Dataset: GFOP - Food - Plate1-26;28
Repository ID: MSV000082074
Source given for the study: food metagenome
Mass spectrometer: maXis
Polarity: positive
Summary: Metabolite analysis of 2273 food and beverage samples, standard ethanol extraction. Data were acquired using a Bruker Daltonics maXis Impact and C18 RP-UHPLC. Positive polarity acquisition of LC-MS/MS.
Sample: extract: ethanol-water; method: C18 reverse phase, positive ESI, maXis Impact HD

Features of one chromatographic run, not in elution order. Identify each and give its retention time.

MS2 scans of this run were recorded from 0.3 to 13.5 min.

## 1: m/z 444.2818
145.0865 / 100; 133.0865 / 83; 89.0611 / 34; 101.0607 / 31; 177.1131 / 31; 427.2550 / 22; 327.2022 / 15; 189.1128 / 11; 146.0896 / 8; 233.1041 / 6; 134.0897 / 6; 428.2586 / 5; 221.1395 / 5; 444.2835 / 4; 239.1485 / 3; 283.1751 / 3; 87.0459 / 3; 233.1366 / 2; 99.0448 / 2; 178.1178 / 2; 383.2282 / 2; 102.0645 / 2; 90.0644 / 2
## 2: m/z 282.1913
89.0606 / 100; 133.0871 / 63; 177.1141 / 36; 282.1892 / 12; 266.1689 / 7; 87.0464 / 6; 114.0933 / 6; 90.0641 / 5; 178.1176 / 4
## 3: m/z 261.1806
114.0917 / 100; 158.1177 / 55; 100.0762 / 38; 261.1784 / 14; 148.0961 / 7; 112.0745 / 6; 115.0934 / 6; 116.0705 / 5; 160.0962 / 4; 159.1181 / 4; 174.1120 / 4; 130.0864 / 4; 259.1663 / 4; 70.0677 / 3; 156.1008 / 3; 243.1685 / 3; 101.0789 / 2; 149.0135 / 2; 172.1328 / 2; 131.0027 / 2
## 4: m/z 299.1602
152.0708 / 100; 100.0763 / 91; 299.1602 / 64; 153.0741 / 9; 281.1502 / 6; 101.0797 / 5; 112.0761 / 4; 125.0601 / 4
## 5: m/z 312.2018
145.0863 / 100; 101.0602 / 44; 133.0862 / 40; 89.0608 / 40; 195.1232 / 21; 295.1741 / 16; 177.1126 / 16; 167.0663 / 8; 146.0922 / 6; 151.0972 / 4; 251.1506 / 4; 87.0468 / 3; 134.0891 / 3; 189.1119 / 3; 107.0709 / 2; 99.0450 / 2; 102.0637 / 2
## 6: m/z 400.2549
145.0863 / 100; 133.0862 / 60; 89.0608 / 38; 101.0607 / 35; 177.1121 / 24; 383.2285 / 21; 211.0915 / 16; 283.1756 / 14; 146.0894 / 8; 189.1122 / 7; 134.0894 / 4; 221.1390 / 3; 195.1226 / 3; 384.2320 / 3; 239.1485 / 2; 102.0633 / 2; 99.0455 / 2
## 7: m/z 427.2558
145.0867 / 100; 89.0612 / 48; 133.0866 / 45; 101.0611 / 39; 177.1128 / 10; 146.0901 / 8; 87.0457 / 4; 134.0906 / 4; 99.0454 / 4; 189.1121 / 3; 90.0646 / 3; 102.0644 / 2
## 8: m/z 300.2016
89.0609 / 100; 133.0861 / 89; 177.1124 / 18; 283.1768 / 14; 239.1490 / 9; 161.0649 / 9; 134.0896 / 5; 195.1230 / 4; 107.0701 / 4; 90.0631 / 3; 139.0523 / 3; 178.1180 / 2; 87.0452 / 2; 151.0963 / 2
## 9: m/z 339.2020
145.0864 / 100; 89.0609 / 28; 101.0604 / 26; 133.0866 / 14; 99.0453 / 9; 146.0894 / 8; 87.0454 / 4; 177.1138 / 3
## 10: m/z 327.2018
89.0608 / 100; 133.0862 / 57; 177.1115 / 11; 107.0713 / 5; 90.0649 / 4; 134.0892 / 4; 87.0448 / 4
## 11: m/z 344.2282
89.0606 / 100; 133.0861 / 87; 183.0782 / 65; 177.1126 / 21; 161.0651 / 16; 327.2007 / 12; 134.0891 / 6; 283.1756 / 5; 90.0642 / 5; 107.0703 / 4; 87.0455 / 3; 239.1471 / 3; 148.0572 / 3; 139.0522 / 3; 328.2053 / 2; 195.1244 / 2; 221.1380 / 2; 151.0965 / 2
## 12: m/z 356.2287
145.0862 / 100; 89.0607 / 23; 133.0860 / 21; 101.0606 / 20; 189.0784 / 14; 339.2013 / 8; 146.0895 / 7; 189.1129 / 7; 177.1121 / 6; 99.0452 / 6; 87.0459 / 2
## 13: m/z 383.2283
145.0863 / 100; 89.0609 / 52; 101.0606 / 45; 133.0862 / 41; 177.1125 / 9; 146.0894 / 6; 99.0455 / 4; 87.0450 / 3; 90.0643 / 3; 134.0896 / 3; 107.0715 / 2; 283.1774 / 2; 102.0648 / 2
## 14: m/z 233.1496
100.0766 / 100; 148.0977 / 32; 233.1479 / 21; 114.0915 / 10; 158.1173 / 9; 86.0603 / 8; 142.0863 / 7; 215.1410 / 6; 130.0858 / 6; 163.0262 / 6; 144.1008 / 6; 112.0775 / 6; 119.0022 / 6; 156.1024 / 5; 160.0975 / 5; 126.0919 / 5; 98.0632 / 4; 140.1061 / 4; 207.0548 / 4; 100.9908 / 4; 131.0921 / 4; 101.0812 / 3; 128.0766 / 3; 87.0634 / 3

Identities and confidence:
1 (444.2818): Likely formula C19H38O10 ([M+NH4]+, ion C19H42NO10+). It comes off at 3.6 min.
Chance of each structure for C19H38O10 [M+NH4]+: CCOC(=O)CCOCCOCCOCCOCCOCCOCCOCCO 0.23; OCCOCCOCCOCCOCCOCCOCCOCC1COCCO1 (in silico) 0.06; other 0.71
2 (282.1913): The ion is C12H28NO6+. It comes off at 3.0 min.
3 (261.1806): Likely formula C12H24N2O4 ([M+H]+, ion C12H25N2O4+). It comes off at 0.3 min.
Chance of each structure for C12H24N2O4 [M+H]+: [O-][N+]1(CCOCCN2CCOCC2)CCOCC1 (in silico) 0.12; other 0.88
4 (299.1602): C14H23N2O5+ fits the precursor and fragments; [M+H]+ of C14H22N2O5. Structure not assigned. It comes off at 3.2 min.
5 (312.2018): Likely formula C13H26O7 ([M+NH4]+, ion C13H30NO7+). It comes off at 3.0 min.
Chance of each structure for C13H26O7 [M+NH4]+: CCOC(=O)CCOCCOCCOCCOCCO 0.41; 1,4,7,10,13,16-hexaoxacyclooctadec-2-ylmethanol, OCC1COCCOCCOCCOCCOCCO1 0.05; O=CCCOCCOCCOCCOCCOCCO (in silico) 0.03; other 0.51
6 (400.2549): Likely formula C17H34O9 ([M+NH4]+, ion C17H38NO9+). It comes off at 3.5 min.
Chance of each structure for C17H34O9 [M+NH4]+: CCOC(=O)CCOCCOCCOCCOCCOCCOCCO 0.24; OCCOCCOCCOCCOCCOCCOCC1COCCO1 (in silico) 0.05; other 0.71
7 (427.2558): Likely formula C19H38O10 ([M+H]+, ion C19H39O10+). It comes off at 3.7 min.
Chance of each structure for C19H38O10 [M+H]+: CCOC(=O)CCOCCOCCOCCOCCOCCOCCOCCO 0.49; other 0.51
8 (300.2016): [M+NH4]+ of C12H26O7: Hexaethylene glycol, OCCOCCOCCOCCOCCOCCO. Likely class: Organooxygen compounds. It comes off at 1.8 min.
Chance of each structure for C12H26O7 [M+NH4]+: Hexaethylene glycol, OCCOCCOCCOCCOCCOCCO 0.93; other 0.07
9 (339.2020): Likely formula C15H30O8 ([M+H]+, ion C15H31O8+). It comes off at 3.4 min.
Chance of each structure for C15H30O8 [M+H]+: CCOC(=O)CCOCCOCCOCCOCCOCCO 0.46; other 0.54
10 (327.2018): [M+H]+ of C14H30O8: heptaethylene glycol, OCCOCCOCCOCCOCCOCCOCCO. It comes off at 3.0 min.
Chance of each structure for C14H30O8 [M+H]+: heptaethylene glycol, OCCOCCOCCOCCOCCOCCOCCO 0.98; other 0.02
11 (344.2282): [M+NH4]+ of C14H30O8: heptaethylene glycol, OCCOCCOCCOCCOCCOCCOCCO. Likely class: Organooxygen compounds. It comes off at 3.0 min.
Chance of each structure for C14H30O8 [M+NH4]+: heptaethylene glycol, OCCOCCOCCOCCOCCOCCOCCO 0.93; other 0.07
12 (356.2287): Likely formula C15H30O8 ([M+NH4]+, ion C15H34NO8+). It comes off at 3.4 min.
Chance of each structure for C15H30O8 [M+NH4]+: CCOC(=O)CCOCCOCCOCCOCCOCCO 0.45; OCCOCCOCCOCCOCCOCC1COCCO1 (in silico) 0.03; 2-(1,4,7,10,13,16-hexaoxacyclooctadec-2-ylmethoxy)ethanol, OCCOCC1COCCOCCOCCOCCOCCO1 0.03; other 0.49
13 (383.2283): Likely formula C17H34O9 ([M+H]+, ion C17H35O9+). It comes off at 3.5 min.
Chance of each structure for C17H34O9 [M+H]+: CCOC(=O)CCOCCOCCOCCOCCOCCOCCO 0.20; other 0.80
14 (233.1496): The ion is C10H21N2O4+. It comes off at 0.4 min.
